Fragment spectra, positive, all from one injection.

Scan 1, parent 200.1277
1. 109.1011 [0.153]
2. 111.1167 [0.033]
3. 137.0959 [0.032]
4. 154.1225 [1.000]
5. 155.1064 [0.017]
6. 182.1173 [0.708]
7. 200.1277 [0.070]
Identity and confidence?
Fragments: 182.1173 C10H16NO2+, 154.1225 C9H16NO+, 109.1011 C8H13+. C10H18NO3+; most likely C10H17NO3 as [M+H]+. No structure assigned. (p = 0.94). It comes off at 1.4 min.

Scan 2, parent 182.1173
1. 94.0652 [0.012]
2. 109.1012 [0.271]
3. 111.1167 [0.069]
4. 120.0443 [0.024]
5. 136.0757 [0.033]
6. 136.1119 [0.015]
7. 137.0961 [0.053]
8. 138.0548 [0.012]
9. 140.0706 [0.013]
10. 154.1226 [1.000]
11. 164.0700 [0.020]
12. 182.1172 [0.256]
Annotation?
Fragments: 154.1226 C9H16NO+, 111.1167 C8H15+, 109.1012 C8H13+. Composition C10H16NO2+; not identified further. (p = 1.00) Possibly an in-source product of scan 1. It comes off at 1.5 min.

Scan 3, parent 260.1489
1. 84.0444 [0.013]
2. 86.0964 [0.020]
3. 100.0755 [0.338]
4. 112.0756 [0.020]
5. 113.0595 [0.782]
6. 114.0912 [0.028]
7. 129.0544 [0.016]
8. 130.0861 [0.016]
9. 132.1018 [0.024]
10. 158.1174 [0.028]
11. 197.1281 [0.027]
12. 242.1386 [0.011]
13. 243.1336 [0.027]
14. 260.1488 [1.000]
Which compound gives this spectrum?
Assigned ions: 113.0595 C6H9O2+, 100.0755 C5H10NO+. Composition C12H22NO5+; not identified further. Class: Carboxylic acids and derivatives. (p = 0.94). It comes off at 1.8 min.

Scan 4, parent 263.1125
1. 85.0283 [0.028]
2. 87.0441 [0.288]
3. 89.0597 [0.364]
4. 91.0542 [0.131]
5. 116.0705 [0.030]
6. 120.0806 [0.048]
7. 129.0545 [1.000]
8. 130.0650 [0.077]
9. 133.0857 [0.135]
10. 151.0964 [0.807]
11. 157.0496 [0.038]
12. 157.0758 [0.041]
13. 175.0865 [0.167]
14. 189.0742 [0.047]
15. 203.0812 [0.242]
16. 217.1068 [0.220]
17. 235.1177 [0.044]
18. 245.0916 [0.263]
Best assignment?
Peaks explained: 217.1068 C10H17O5+, 151.0964 C6H15O4+, 133.0857 C6H13O3+, 129.0545 C6H9O3+, 89.0597 C4H9O2+, 87.0441 C4H7O2+. Composition C11H19O7+; not identified further. (p = 0.95). It comes off at 1.5 min.
Structure candidates for C11H18O7 [M+H]+, most likely first: 0.08 O=C1CCC(O)C(=O)OCCOCCOCCO1 (in silico); 0.04 CC(=COCCOCCOCCO)C(=O)OC=O; 0.03 1,4,7,10,13-pentaoxacyclohexadecane-14,16-dione, O=C1CC(=O)OCCOCCOCCOCCO1; 0.85 something else

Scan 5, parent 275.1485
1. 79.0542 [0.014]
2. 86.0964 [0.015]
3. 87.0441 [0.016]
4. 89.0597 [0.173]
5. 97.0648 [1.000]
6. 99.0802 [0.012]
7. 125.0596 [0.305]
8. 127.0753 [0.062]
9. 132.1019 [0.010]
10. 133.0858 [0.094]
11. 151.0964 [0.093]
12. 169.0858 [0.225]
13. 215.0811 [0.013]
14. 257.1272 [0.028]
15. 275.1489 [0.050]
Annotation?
Main product ions: 125.0596 C7H9O2+, 97.0648 C6H9O+. Composition C13H23O6+; not identified further. (p = 0.99). It comes off at 1.8 min.

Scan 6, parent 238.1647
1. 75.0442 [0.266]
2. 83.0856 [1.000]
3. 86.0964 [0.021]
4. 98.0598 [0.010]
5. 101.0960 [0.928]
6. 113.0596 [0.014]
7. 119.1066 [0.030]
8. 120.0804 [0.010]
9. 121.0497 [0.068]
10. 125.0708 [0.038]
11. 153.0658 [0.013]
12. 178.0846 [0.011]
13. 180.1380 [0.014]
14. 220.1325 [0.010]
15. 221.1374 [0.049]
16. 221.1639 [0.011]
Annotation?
Ion formula probably C10H24NO5+. (p = 0.81). It comes off at 1.9 min.

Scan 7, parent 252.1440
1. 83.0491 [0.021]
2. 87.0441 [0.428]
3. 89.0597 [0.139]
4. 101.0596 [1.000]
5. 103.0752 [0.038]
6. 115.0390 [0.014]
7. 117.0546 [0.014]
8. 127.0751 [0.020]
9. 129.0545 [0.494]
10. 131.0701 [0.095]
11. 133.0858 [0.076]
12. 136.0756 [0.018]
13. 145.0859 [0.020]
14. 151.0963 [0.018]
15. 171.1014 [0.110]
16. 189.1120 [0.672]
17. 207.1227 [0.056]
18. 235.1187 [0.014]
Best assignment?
Main product ions: 189.1120 C9H17O4+, 101.0596 C5H9O2+. Composition C10H22NO6+; not identified further. (p = 1.00). It comes off at 1.6 min.

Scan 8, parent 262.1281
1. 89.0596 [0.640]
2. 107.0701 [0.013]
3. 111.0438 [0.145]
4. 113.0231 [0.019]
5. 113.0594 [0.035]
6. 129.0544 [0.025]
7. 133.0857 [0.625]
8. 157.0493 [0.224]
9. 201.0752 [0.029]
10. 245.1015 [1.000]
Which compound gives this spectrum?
Peaks explained: 245.1015 C11H17O6+, 157.0493 C7H9O4+, 133.0857 C6H13O3+, 89.0596 C4H9O2+. Composition C11H20NO6+; not identified further. (p = 0.98). It comes off at 2.0 min.

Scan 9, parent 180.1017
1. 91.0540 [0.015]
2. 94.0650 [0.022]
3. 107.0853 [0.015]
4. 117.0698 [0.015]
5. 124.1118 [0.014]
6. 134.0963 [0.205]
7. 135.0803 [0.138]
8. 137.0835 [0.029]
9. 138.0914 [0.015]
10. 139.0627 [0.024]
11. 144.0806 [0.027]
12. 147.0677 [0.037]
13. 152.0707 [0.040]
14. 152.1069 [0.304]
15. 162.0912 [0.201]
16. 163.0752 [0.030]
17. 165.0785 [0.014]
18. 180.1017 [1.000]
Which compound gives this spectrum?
Main product ions: 162.0912 C10H12NO+, 152.1069 C9H14NO+, 134.0963 C9H12N+. C10H14NO2+; most likely C10H13NO2 as [M+H]+. No structure assigned. (p = 0.91). It comes off at 1.9 min.

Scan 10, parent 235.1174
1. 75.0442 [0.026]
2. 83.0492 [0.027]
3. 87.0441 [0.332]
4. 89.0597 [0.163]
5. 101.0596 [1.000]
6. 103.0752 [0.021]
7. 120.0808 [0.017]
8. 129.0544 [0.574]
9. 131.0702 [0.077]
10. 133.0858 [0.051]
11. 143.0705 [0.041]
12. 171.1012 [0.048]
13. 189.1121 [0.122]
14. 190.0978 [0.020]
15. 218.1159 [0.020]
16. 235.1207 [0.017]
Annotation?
Assigned ions: 189.1121 C9H17O4+, 131.0702 C6H11O3+, 129.0544 C6H9O3+, 101.0596 C5H9O2+, 89.0597 C4H9O2+, 87.0441 C4H7O2+. Composition C10H19O6+; not identified further. (p = 1.00). It comes off at 1.7 min.

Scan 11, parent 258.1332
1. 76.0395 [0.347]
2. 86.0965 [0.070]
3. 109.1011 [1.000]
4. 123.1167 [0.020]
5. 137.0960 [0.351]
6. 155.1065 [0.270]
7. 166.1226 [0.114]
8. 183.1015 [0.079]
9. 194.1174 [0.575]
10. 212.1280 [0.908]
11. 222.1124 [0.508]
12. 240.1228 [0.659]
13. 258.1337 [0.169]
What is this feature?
Fragment formulas: 240.1228 C12H18NO4+, 222.1124 C12H16NO3+, 212.1280 C11H18NO3+, 194.1174 C11H16NO2+, 137.0960 C9H13O+, 109.1011 C8H13+. C12H20NO5+; most likely C12H19NO5 as [M+H]+. No structure assigned. Class: Carboxylic acids and derivatives. (p = 0.99). It comes off at 1.7 min.

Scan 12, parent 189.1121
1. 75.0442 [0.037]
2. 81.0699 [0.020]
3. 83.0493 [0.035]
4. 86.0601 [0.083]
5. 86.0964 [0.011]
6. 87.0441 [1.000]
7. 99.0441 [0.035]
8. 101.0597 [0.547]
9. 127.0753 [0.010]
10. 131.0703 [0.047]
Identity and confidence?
Assigned ions: 131.0703 C6H11O3+, 101.0597 C5H9O2+, 87.0441 C4H7O2+. Composition C9H17O4+; not identified further. (p = 0.99). It comes off at 1.6 min.

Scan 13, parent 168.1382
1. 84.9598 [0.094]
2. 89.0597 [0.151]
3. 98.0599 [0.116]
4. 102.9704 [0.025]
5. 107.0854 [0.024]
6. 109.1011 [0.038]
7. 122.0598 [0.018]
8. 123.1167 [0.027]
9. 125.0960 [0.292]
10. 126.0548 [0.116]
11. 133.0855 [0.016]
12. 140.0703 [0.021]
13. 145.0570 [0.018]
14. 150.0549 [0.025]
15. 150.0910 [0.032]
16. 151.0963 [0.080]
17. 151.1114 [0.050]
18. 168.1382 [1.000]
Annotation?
Peaks explained: 125.0960 C8H13O+, 98.0599 C5H8NO+. Composition C10H18NO+; not identified further. (p = 0.94). It comes off at 1.4 min.

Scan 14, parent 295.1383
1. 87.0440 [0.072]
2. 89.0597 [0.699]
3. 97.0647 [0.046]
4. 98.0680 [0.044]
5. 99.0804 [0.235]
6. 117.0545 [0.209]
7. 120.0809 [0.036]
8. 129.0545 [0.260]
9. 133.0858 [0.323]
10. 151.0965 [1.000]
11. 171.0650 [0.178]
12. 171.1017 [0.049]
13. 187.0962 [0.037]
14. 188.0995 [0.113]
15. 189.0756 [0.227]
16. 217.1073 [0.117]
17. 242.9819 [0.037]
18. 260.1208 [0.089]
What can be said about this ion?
Fragments: 151.0965 C6H15O4+, 133.0858 C6H13O3+, 129.0545 C6H9O3+, 89.0597 C4H9O2+. C12H23O8+; most likely C12H22O8 as [M+H]+. No structure assigned. (p = 0.96). It comes off at 1.8 min.

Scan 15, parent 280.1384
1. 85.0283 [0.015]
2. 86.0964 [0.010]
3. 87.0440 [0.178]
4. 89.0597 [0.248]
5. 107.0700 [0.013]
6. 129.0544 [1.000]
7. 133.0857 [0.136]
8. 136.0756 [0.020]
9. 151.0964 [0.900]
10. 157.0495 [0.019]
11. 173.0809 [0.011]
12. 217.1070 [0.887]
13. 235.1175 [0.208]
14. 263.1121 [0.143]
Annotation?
Fragment formulas: 217.1070 C10H17O5+, 151.0964 C6H15O4+, 129.0544 C6H9O3+. Ion formula probably C11H22NO7+. (p = 0.88). It comes off at 1.5 min.

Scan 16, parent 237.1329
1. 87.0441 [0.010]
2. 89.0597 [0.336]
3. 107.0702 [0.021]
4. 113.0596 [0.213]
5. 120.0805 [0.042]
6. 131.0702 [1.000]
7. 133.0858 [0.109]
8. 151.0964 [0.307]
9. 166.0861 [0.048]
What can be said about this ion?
Fragments: 131.0702 C6H11O3+, 89.0597 C4H9O2+. C10H21O6+; most likely C10H20O6 as [M+H]+. No structure assigned. (p = 0.99). It comes off at 1.5 min.
Structure candidates for C10H20O6 [M+H]+, most likely first: 0.08 CC(O)CC(=O)OCCOCCOCCO (in silico); 0.07 O=C(CCCO)OCCOCCOCCO (in silico); 0.85 something else

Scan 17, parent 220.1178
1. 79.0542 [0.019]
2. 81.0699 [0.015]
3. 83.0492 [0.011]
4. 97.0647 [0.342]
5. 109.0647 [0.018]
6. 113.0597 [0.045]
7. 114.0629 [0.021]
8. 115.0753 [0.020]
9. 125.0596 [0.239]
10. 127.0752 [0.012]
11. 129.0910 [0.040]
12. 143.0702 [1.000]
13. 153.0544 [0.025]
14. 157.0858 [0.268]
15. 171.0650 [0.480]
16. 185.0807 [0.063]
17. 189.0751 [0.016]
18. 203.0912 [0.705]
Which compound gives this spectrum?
Fragment formulas: 203.0912 C9H15O5+, 143.0702 C7H11O3+. C9H18NO5+; most likely C9H14O5 as [M+NH4]+. No structure assigned. (p = 0.99). It comes off at 1.7 min.

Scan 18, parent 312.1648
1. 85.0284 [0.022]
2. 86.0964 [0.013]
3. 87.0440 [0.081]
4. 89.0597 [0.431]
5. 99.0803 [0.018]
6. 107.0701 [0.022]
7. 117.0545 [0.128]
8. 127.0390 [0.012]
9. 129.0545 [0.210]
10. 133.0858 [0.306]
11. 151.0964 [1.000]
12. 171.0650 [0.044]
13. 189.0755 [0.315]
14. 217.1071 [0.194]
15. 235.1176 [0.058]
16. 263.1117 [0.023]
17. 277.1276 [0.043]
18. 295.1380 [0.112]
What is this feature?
Peaks explained: 151.0964 C6H15O4+, 133.0858 C6H13O3+, 129.0545 C6H9O3+, 89.0597 C4H9O2+. C12H26NO8+; most likely C12H22O8 as [M+NH4]+. No structure assigned. (p = 0.99). It comes off at 1.8 min.

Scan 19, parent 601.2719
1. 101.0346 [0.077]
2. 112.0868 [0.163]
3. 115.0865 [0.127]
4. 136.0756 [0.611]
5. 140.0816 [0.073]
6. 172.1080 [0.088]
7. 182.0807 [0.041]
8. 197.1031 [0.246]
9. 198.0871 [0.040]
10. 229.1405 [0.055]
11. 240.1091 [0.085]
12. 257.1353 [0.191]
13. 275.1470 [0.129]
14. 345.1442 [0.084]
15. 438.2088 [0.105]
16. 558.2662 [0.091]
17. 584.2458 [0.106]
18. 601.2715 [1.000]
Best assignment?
C27H37N8O8+; most likely C27H36N8O8 as [M+H]+. No structure assigned. Class: Polypeptides. (p = 0.99). It comes off at 1.7 min.
Structure candidates for C27H36N8O8 [M+H]+, most likely first: 0.17 N=C(N)NCCCC(NC(=O)CNC(N)=O)C(=O)NC(Cc1ccc(O)cc1)C(=O)NC(Cc1ccc(O)cc1)C(=O)O (in silico); 0.83 something else

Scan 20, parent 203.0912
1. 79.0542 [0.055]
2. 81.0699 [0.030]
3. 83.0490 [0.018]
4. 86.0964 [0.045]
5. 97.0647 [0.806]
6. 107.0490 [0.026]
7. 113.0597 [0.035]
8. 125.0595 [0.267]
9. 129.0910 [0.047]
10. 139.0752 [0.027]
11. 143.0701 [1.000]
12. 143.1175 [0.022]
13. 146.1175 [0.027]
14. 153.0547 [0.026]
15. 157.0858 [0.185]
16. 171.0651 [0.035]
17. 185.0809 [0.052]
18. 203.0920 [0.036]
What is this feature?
Fragment formulas: 185.0809 C9H13O4+, 157.0858 C8H13O3+, 143.0701 C7H11O3+, 125.0595 C7H9O2+, 97.0647 C6H9O+, 79.0542 C6H7+. Composition C9H15O5+; not identified further. (p = 1.00). It comes off at 1.6 min.

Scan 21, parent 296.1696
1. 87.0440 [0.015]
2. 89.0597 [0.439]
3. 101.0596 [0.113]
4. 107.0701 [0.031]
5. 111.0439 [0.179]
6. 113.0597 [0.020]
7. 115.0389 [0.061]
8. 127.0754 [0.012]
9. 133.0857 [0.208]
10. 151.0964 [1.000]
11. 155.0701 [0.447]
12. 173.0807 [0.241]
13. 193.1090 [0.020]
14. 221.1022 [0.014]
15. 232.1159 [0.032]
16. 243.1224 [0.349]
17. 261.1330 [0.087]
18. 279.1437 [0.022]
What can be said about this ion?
Main product ions: 243.1224 C12H19O5+, 155.0701 C8H11O3+, 151.0964 C6H15O4+, 133.0857 C6H13O3+, 111.0439 C6H7O2+, 89.0597 C4H9O2+. C12H26NO7+; most likely C12H22O7 as [M+NH4]+. No structure assigned. (p = 0.99). It comes off at 1.5 min.

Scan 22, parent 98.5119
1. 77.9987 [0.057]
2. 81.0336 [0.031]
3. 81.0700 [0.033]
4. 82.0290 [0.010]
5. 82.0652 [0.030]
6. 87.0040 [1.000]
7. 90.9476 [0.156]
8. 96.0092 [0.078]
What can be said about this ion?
No confident match or formula. It comes off at 1.2 min.

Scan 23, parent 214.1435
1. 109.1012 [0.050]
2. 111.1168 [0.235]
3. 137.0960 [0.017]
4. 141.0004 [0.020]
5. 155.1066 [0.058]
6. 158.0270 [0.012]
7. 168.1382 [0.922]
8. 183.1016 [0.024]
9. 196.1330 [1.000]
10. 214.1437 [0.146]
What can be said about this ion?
Assigned ions: 196.1330 C11H18NO2+, 168.1382 C10H18NO+. C11H20NO3+; most likely C11H19NO3 as [M+H]+. No structure assigned. (p = 0.96). It comes off at 1.9 min.
Structure candidates for C11H19NO3 [M+H]+, most likely first: 0.10 CNC(=O)C1CCC(C)(C(=O)O)C1(C)C; 0.04 CNC(=O)C1(C)CCC(C(=O)O)C1(C)C; 0.86 something else

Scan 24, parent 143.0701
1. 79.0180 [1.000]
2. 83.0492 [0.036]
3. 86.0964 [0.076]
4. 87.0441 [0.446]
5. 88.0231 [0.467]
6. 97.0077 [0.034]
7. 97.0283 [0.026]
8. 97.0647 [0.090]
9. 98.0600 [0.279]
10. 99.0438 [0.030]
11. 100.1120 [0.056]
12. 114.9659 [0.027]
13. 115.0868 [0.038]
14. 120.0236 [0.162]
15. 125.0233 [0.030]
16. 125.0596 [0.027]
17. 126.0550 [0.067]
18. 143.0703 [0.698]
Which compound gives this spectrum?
Main product ions: 97.0647 C6H9O+, 87.0441 C4H7O2+, 79.0180 C5H3O+. Composition C7H11O3+; not identified further. (p = 1.00). It comes off at 1.2 min.
Structure candidates for C7H10O3 [M+H]+, most likely first: 0.25 Glycidyl methacrylate, C=C(C)C(=O)OCC1CO1; 0.13 C#CCOC(=O)CC(C)O (in silico); 0.62 something else

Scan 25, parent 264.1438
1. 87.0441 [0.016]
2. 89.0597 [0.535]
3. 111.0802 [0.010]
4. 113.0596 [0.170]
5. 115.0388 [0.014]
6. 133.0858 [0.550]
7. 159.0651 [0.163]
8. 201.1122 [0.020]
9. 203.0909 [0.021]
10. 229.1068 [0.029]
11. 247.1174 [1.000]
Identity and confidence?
Composition C11H22NO6+; not identified further. (p = 0.97). It comes off at 2.1 min.

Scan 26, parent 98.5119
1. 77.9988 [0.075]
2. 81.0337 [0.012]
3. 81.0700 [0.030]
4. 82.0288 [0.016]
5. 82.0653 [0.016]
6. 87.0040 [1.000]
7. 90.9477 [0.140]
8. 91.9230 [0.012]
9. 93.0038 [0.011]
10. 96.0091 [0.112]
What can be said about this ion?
No confident match or formula. It comes off at 1.1 min.

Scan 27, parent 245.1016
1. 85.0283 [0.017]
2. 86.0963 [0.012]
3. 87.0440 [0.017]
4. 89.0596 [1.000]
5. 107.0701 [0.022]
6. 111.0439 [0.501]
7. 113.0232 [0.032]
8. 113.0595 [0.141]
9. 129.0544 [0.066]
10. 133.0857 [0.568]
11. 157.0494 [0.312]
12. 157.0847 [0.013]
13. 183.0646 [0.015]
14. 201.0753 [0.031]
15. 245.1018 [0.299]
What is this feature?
Main product ions: 133.0857 C6H13O3+, 111.0439 C6H7O2+, 89.0596 C4H9O2+. Ion formula probably C11H17O6+. (p = 0.51). It comes off at 2.0 min.

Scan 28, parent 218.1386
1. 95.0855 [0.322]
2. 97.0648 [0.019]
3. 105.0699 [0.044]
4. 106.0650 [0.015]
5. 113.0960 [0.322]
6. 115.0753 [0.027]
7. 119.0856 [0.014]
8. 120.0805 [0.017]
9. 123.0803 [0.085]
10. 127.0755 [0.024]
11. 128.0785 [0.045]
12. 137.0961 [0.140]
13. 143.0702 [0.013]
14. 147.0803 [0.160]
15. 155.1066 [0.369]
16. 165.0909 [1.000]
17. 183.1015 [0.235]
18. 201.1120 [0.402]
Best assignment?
Assigned ions: 201.1120 C10H17O4+, 183.1015 C10H15O3+, 165.0909 C10H13O2+, 155.1066 C9H15O2+, 113.0960 C7H13O+, 95.0855 C7H11+. Composition C10H20NO4+; not identified further. (p = 1.00). It comes off at 1.7 min.

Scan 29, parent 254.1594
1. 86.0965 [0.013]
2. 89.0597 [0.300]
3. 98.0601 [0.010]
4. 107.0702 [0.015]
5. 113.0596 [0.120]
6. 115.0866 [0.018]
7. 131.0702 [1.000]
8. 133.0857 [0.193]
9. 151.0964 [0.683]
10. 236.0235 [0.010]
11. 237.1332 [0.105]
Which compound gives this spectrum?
Assigned ions: 237.1332 C10H21O6+, 151.0964 C6H15O4+, 133.0857 C6H13O3+, 131.0702 C6H11O3+, 113.0596 C6H9O2+, 89.0597 C4H9O2+. Composition C10H24NO6+; not identified further. (p = 1.00). It comes off at 1.5 min.

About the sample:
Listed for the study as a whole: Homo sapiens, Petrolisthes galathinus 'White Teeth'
Instrument: Q Exactive
Study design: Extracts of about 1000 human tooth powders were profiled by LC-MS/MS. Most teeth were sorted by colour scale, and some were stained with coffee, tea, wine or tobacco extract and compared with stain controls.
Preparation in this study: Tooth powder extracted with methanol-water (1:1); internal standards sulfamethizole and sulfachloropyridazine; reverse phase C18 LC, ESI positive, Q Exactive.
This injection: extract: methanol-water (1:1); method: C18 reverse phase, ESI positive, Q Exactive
Project: phase2 1000 teeth
Tags: Teeth, Stains
MassIVE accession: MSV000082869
